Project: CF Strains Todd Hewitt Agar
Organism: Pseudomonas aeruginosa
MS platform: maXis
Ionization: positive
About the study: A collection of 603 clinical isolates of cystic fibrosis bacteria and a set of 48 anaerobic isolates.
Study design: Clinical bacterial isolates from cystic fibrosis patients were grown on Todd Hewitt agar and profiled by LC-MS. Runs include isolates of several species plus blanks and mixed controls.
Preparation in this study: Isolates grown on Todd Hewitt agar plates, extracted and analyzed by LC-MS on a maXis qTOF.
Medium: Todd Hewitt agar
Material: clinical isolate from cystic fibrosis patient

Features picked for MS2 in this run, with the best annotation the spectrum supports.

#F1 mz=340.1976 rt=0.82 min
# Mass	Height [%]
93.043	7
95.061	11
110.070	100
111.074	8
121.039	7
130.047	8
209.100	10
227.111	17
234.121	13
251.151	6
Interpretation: Ion C15H26N5O4+, likely [M+H]+ of C15H25N5O4; structure open. (p = 0.94).
Ranked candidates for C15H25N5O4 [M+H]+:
  0.46 CCC(C)C(N)C(=O)NC(Cc1cnc[nH]1)C(=O)NC(C)C(=O)O
  0.04 CC(C)CC(N)C(=O)NC(Cc1cnc[nH]1)C(=O)NC(C)C(=O)O
  0.50 something else
Annotated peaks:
  93.043 C5H5N2+
  95.061 C5H7N2+
  110.070 C5H8N3+
  121.039 C6H5N2O+
  234.121 C12H16N3O2+ (loss of C3H10N2O2)

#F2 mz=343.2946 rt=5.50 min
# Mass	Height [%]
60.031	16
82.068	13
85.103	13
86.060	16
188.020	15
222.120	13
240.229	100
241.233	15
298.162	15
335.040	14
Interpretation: Composition C19H39N2O3+; not identified further. (p = 0.95).
Annotated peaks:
  86.060 C4H8NO+
  240.229 C15H30NO+ (loss of C4H9NO2)
